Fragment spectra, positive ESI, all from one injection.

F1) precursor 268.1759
{"msms": {"70.065": 19, "73.029": [100, "C3H5O2+"], "83.061": 7, "84.081": 9, "89.060": [72, "C4H9O2+"], "90.063": 8, "95.060": 8, "110.072": 7, "120.081": 50, "121.084": 6, "133.086": [38, "C6H13O3+"], "136.076": 9, "147.113": 6, "177.101": 12, "195.123": [13, "C8H19O5+"], "222.160": 25, "239.148": [8, "C10H23O6+"]}}
Result: The ion is C11H26NO6+. Confidence 1.00. It comes off at 0.8 min.

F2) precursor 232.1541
{"msms": {"55.055": [6, "C4H7+"], "70.065": [9, "C4H8N+"], "72.081": [100, "C4H10N+"], "73.084": 8, "74.060": [5, "C3H8NO+"], "84.044": [7, "C4H6NO+"], "84.081": [4, "C5H10N+"], "85.028": [6, "C4H5O2+"], "86.096": [30, "C5H12N+"], "87.100": 5, "97.065": [6, "C6H9O+"], "116.071": [6, "C5H10NO2+"], "132.102": [14, "C6H14NO2+"]}}
Result: The ion is C11H22NO4+. Confidence 1.00. It comes off at 0.8 min.

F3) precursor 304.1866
{"msms": {"60.045": [5, "C2H6NO+"], "72.081": [26, "C4H10N+"], "85.040": [4, "C3H5N2O+"], "86.096": [47, "C5H12N+"], "87.055": [8, "C3H7N2O+"], "88.039": [7, "C3H6NO2+"], "114.091": [8, "C6H12NO+"], "118.086": [5, "C5H12NO2+"], "127.050": [10, "C5H7N2O2+"], "132.102": [23, "C6H14NO2+"], "143.118": [11, "C7H15N2O+"], "145.061": [12, "C5H9N2O3+"], "159.113": [100, "C7H15N2O2+"], "173.056": [7, "C6H9N2O4+"], "187.108": [24, "C8H15N2O3+"], "189.123": [9, "C8H17N2O3+"], "240.134": [12, "C11H18N3O3+"]}}
Result: Likely formula C13H25N3O5 ([M+H]+, ion C13H26N3O5+). Confidence 0.98. It comes off at 0.8 min.
Candidates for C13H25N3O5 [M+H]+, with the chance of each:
  Ser-Val-Val, CC(C)C(NC(=O)C(NC(=O)C(N)CO)C(C)C)C(=O)O (32%)
  something else (68%)

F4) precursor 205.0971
{"msms": {"118.065": [9, "C8H8N+"], "132.081": [4, "C9H10N+"], "144.081": [13, "C10H10N+"], "146.060": [78, "C9H8NO+"], "159.092": [9, "C10H11N2+"], "170.060": [5, "C11H8NO+"], "188.070": [100, "C11H10NO2+"], "189.074": 6}}
Result: [M+H]+, C11H12N2O2, O=C(O)C(N)Cc1c[nH]c2ccccc12, Tryptophan [level 2] Could also be O=C(O)CNCc1c[nH]c2ccccc12. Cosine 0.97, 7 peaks. It comes off at 0.8 min.

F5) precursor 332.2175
{"msms": {"72.081": [63, "C4H10N+"], "86.096": [100, "C5H12N+"], "132.102": [7, "C6H14NO2+"], "149.060": [19, "C9H9O2+"], "155.081": [4, "C7H11N2O2+"], "173.092": [5, "C7H13N2O3+"], "185.165": [56, "C10H21N2O+"], "187.108": [24, "C8H15N2O3+"], "199.180": [15, "C11H23N2O+"], "213.160": [20, "C11H21N2O2+"], "215.103": [7, "C9H15N2O4+"], "215.139": [6, "C10H19N2O3+"], "227.175": [4, "C12H23N2O2+"]}}
Result: Likely formula C15H29N3O5 ([M+H]+, ion C15H30N3O5+). Confidence 0.97. It comes off at 0.8 min.
Candidates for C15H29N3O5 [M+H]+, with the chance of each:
  Leu-Val-Thr, CC(C)CC(N)C(=O)NC(C(=O)NC(C(=O)O)C(C)O)C(C)C (9%)
  Ile-Val-Thr, CCC(C)C(N)C(=O)NC(C(=O)NC(C(=O)O)C(C)O)C(C)C (3%)
  something else (88%)

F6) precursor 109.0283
{"msms": {"53.039": [15, "C4H5+"], "81.034": [100, "C5H5O+"], "87.004": 34, "109.028": [32, "C6H5O2+ precursor"]}}
Result: The ion is C6H5O2+. Confidence 1.00. It comes off at 0.9 min.
Candidates, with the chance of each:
  1,4-benzoquinone, O=C1C=CC(=O)C=C1 as [M+H]+ (27%)
  5-Hydroxymethyl-2-furancarboxaldehyde, O=Cc1ccc(CO)o1 as [M+H-H2O]+ (10%)
  1,2-Benzoquinone, O=C1C=CC=CC1=O as [M+H]+ (6%)
  something else (57%)

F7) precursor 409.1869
{"msms": {"70.065": [7, "C4H8N+"], "120.081": [5, "C8H10N+"], "136.076": [5, "C8H10NO+"], "146.060": [18, "C9H8NO+"], "188.071": [100, "C11H10NO2+"], "189.074": 6, "205.097": [29, "C11H13N2O2+"]}}
Result: The ion is C22H25N4O4+. Confidence 0.99. It comes off at 0.9 min.
Candidates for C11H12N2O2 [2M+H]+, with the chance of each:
  Tryptophan, NC(Cc1c[nH]c2ccccc12)C(=O)O (30%)
  something else (70%)

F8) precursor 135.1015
{"msms": {"56.965": 12, "57.034": [7, "C3H5O+"], "59.050": [66, "C3H7O+"], "73.029": [29, "C3H5O2+"], "73.065": [100, "C4H9O+"], "74.024": 12, "79.054": 13, "88.039": 9, "89.060": [17, "C4H9O2+"], "91.023": 8, "91.054": 12, "93.070": 6, "95.049": 8, "107.049": 10, "107.085": 18}}
Result: The ion is C6H15O3+. Confidence 0.99. It comes off at 0.9 min.
Candidates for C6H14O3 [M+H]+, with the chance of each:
  Diglyme, COCCOCCOC (25%)
  1,2,6-Hexanetriol, OCCCCC(O)CO (18%)
  2-(2-Ethoxyethoxy)ethanol, CCOCCOCCO (16%)
  something else (41%)

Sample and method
Source given for the study: environmental samples
Acquired on: Q Exactive
Preparation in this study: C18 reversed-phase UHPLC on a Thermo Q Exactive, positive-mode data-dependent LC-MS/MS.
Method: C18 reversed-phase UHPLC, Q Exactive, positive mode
Title: EMP 500 Metabolomics
Tags: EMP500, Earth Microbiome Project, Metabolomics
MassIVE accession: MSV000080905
